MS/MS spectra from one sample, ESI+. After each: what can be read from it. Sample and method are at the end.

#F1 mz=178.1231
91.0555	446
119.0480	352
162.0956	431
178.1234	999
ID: Composition C11H16NO+; not identified further. (p = 0.98). Eluted at 6.6 min.
Peak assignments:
- m/z 178.1234 C11H16NO+ precursor
- m/z 119.0480 C8H7O+
- m/z 91.0555 C7H7+

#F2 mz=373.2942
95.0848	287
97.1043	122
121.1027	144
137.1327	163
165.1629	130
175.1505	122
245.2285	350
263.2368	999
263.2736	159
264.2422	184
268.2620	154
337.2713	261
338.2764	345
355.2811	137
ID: Composition C21H41O5+; not identified further. (p = 0.94). Eluted at 5.8 min.
Peak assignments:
- m/z 355.2811 C21H39O4+
- m/z 337.2713 C21H37O3+
- m/z 263.2736 C19H35+
- m/z 263.2368 C18H31O+
- m/z 165.1629 C12H21+
- m/z 137.1327 C10H17+
- m/z 95.0848 C7H11+

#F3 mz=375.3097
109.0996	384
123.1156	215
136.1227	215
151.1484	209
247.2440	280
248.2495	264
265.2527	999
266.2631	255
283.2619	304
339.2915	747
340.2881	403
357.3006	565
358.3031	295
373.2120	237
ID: Best ion formula, uncertain: C21H43O5+. (p = 0.62). Eluted at 6.2 min.
Peak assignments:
- m/z 357.3006 C21H41O4+
- m/z 339.2915 C21H39O3+
- m/z 283.2619 C18H35O2+
- m/z 265.2527 C18H33O+
- m/z 247.2440 C18H31+
- m/z 151.1484 C11H19+
- m/z 123.1156 C9H15+
- m/z 109.0996 C8H13+

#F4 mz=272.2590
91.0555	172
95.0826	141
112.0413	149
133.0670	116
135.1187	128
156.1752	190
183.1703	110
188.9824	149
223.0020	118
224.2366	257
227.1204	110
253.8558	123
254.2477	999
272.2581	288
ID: Composition C16H34NO2+; not identified further. (p = 0.98). Eluted at 5.0 min.
Peak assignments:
- m/z 272.2581 C16H34NO2+ precursor
- m/z 254.2477 C16H32NO+
- m/z 224.2366 C15H30N+
- m/z 156.1752 C10H22N+
- m/z 91.0555 C7H7+

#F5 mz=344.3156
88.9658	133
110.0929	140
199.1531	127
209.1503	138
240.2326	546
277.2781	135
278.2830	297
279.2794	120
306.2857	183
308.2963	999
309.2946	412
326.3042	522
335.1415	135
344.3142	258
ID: Composition C20H42NO3+; not identified further. (p = 0.98). Eluted at 5.6 min.
Peak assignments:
- m/z 344.3142 C20H42NO3+ precursor
- m/z 326.3042 C20H40NO2+
- m/z 308.2963 C20H38NO+
- m/z 278.2830 C19H36N+
- m/z 240.2326 C15H30NO+

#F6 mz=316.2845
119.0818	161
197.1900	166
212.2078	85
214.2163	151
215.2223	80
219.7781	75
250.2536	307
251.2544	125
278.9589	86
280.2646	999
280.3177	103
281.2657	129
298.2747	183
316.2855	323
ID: Composition C18H38NO3+; not identified further. (p = 0.95). Eluted at 4.9 min.
Peak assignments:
- m/z 316.2855 C18H38NO3+ precursor
- m/z 298.2747 C18H36NO2+
- m/z 280.2646 C18H34NO+
- m/z 250.2536 C17H32N+
- m/z 214.2163 C13H28NO+
- m/z 197.1900 C13H25O+
Possible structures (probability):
- FA 18:1+1O, CCCCCCCCC1OC1CCCCCCCC(=O)O as [M+NH4]+: 0.18
- Prosopine, CC(O)CCCCCCCCCCC1CCC(O)C(CO)N1 as [M+H]+: 0.08
- other: 0.74

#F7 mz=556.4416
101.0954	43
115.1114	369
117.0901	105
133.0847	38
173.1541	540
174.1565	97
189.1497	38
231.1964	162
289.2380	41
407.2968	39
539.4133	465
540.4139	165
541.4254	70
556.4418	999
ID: Composition C28H62NO9+; not identified further. Class: Organooxygen compounds. (p = 0.99). Eluted at 6.4 min.
Peak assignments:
- m/z 556.4418 C28H62NO9+ precursor
- m/z 539.4133 C28H59O9+
- m/z 289.2380 C16H33O4+
- m/z 231.1964 C13H27O3+
- m/z 189.1497 C10H21O3+
- m/z 173.1541 C10H21O2+
- m/z 133.0847 C6H13O3+
- m/z 117.0901 C6H13O2+
- m/z 115.1114 C7H15O+
- m/z 101.0954 C6H13O+

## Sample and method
Species: Homo sapiens
Mass spectrometer: maXis
Method: C18 positive ESI, maXis Q-TOF
Treatment: common beauty products applied
Time: week 5
Clinical group: healthy
Material: skin swab, Armpit
Project: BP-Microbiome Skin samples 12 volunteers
